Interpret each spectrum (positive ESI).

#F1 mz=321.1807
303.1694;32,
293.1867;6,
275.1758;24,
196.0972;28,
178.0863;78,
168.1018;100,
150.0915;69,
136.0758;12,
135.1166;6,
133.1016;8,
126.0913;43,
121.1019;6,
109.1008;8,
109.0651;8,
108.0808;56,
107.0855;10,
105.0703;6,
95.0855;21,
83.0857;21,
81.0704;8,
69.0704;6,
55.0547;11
C17H25N2O4+; most likely C17H24N2O4 as [M+H]+. No structure assigned. It comes off at 221 s.

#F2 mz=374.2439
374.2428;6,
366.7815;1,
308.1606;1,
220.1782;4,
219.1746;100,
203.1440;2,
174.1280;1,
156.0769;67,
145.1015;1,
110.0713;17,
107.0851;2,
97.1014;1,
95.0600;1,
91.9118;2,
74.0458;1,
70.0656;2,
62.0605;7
C21H32N3O3+; most likely C21H31N3O3 as [M+H]+. No structure assigned. Class: Carboxylic acids and derivatives. It comes off at 224 s.
Possible structures for C21H31N3O3 [M+H]+ (probability): 0.20 CC(C)(C)c1cc(CNC(Cc2cnc[nH]2)C(=O)O)cc(C(C)(C)C)c1O (in silico) | 0.80 none of these

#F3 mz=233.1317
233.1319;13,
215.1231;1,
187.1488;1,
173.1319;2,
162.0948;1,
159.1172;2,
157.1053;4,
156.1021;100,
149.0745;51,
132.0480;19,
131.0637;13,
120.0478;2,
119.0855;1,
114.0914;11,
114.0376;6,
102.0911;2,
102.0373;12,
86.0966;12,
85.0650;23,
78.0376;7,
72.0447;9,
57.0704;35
C10H21N2O2S+; most likely C10H20N2O2S as [M+H]+. No structure assigned. Class: Carboxylic acids and derivatives. It comes off at 226 s.
Possible structures for C10H20N2O2S [M+H]+ (probability): 0.15 CCC(C)C(=O)NCCC(=O)NCCS (in silico) | 0.85 none of these

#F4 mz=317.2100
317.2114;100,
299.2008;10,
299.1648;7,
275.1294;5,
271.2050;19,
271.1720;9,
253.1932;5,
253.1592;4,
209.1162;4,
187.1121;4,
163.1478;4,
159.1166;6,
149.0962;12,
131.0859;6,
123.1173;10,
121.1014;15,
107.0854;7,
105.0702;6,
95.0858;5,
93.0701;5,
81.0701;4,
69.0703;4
Composition C20H29O3+; not identified further. It comes off at 227 s.

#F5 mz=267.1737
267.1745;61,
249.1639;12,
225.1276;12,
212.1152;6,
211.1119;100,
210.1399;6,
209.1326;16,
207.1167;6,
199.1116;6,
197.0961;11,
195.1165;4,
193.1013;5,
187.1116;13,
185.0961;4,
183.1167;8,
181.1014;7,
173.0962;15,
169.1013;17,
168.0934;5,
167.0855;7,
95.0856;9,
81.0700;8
Composition C19H23O+; not identified further. It comes off at 229 s.

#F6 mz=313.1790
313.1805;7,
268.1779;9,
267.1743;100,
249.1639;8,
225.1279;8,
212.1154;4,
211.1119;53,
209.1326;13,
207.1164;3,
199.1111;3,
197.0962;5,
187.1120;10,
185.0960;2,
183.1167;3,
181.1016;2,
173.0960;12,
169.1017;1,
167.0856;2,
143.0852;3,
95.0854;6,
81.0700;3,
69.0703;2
Composition C20H25O3+; not identified further. It comes off at 229 s.

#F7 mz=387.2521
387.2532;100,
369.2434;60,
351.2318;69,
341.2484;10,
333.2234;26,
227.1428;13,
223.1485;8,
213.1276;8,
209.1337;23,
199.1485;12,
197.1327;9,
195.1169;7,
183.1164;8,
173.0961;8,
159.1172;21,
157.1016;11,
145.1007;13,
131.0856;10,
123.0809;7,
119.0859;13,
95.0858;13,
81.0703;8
Composition C24H35O4+; not identified further. It comes off at 229 s.

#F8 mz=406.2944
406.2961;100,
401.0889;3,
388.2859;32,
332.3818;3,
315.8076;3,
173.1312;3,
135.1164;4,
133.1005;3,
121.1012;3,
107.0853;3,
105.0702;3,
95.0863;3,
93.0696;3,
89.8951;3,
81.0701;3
C24H40NO4+; most likely C24H39NO4 as [M+H]+. No structure assigned. Class: Steroids and steroid derivatives. It comes off at 231 s.
Possible structures for C24H39NO4 [M+H]+ (probability): 0.15 CC(CCC(=O)O)C1CCC2C3NC(=O)CC4CC(O)CCC4(C)C3CCC12C | 0.15 CC(CCC(=O)O)C1CCC2C3C(=NO)CC4CC(O)CCC4(C)C3CCC12C | 0.13 CC12CCC3C(CCC4CC(=O)C(=CN(CCO)CCO)CC43C)C1CCC2O | 0.12 CC(CCC(=O)O)C1CCC2C3CCC4CC(O)CCC4(C)C3CC(=O)NC12C | 0.04 CC(CCC(=O)O)C1CCC2C3C(O)CC4CC(N=O)CCC4(C)C3CCC12C | 0.41 none of these

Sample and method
Sample origin: Mus musculus
Instrument: Q Exactive
Time: day 62
Latitude and longitude as deposited: 40.10 N, 107.25 W
Material: feces
Method: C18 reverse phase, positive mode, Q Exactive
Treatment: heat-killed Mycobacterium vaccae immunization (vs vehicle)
Social defeat: SD
Strain: C57BL/6N
Setting: normal light:dark cycle
Title: ONR Primary - Stool
